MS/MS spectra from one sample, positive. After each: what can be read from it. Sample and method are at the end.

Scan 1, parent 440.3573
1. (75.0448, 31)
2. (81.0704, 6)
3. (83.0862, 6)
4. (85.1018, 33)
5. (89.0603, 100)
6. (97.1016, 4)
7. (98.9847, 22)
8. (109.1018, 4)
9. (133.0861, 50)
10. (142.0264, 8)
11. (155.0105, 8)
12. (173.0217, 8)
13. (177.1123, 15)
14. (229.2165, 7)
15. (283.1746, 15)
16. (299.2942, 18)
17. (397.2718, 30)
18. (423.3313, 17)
Ion C22H50NO7+, likely [M+NH4]+ of C22H46O7; structure open. Class: Organooxygen compounds. Confidence 0.92. Retention time: 619 s.
Assigned peaks: 75.0448 C3H7O2+ | 81.0704 C6H9+ | 83.0862 C6H11+ | 85.1018 C6H13+ | 89.0603 C4H9O2+ | 97.1016 C7H13+ | 109.1018 C8H13+ | 177.1123 C8H17O4+ | 229.2165 C14H29O2+
Ranked candidates for C22H46O7 [M+NH4]+: CCCCCCCCCCOCCOCCOCCOCCOCCOCCO (0.45) | CC(C)CCCCCCCOCCOCCOCCOCCOCCOCCO (0.06) | not listed (0.49)

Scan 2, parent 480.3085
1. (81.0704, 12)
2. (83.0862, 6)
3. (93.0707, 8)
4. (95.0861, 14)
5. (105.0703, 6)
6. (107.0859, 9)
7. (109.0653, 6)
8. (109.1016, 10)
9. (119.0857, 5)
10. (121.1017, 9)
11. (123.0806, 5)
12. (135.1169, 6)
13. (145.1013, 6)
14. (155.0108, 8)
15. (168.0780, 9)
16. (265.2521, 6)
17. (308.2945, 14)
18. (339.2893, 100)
LPE 18:1, C23H46NO7P, [M+H]+; lysophosphatidylethanolamine by its class-specific fragments. The chain is known only by its carbons and double bonds. Retention time: 619 s.
Assigned peaks: 81.0704 C6H9+ | 83.0862 C6H11+ | 93.0707 C7H9+ | 95.0861 C7H11+ | 105.0703 C8H9+ | 107.0859 C8H11+ | 109.0653 C7H9O+ | 109.1016 C8H13+ | 119.0857 C9H11+ | 121.1017 C9H13+ | 123.0806 C8H11O+ | 135.1169 C10H15+ | 155.0108 C3H8O5P+ | 168.0780 C5H15NO3P+ | 339.2893 C21H39O3+

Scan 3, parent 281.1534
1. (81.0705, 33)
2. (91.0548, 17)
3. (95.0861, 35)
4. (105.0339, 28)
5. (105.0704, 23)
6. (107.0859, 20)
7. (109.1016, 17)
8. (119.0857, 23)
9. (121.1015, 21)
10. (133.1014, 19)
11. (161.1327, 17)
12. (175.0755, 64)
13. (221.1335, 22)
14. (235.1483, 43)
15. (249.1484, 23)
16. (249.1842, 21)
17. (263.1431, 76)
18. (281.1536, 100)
The ion is best explained as C19H21O2+. Retention time: 618 s.
Assigned peaks: 81.0705 C6H9+ | 91.0548 C7H7+ | 95.0861 C7H11+ | 105.0339 C7H5O+ | 105.0704 C8H9+ | 107.0859 C8H11+ | 109.1016 C8H13+ | 119.0857 C9H11+ | 121.1015 C9H13+ | 161.1327 C12H17+ | 175.0755 C11H11O2+ | 221.1335 C17H17+ | 235.1483 C18H19+ | 263.1431 C19H19O+ | 281.1536 C19H21O2+ precursor

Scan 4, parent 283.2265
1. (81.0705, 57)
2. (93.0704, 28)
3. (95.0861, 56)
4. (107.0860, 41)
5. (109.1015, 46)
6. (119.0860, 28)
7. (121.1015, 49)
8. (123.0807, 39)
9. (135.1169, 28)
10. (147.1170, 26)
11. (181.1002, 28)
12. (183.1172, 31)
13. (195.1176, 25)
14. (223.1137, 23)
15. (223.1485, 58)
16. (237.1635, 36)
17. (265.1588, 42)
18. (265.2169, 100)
Composition C17H31O3+; not identified further. Confidence 0.99. Retention time: 618 s.
Assigned peaks: 81.0705 C6H9+ | 93.0704 C7H9+ | 95.0861 C7H11+ | 107.0860 C8H11+ | 109.1015 C8H13+ | 119.0860 C9H11+ | 121.1015 C9H13+ | 123.0807 C8H11O+ | 135.1169 C10H15+ | 147.1170 C11H15+ | 265.2169 C17H29O2+

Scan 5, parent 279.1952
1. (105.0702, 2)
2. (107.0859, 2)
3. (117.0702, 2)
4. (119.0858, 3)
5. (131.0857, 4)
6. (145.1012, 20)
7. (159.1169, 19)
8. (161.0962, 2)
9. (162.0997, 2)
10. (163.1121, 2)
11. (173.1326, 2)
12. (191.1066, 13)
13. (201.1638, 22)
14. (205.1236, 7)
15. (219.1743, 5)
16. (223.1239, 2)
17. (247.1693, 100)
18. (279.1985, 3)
Composition C17H27O3+; not identified further. Confidence 1.00. Retention time: 619 s.
Assigned peaks: 159.1169 C12H15+ | 191.1066 C12H15O2+ | 201.1638 C15H21+ | 205.1236 C13H17O2+ | 219.1743 C15H23O+ | 247.1693 C16H23O2+ | 279.1985 C17H27O3+ precursor

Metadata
Instrument: Q Exactive
Preparation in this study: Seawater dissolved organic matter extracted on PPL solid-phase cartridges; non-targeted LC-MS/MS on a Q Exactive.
Run type: pooled QC
Dataset: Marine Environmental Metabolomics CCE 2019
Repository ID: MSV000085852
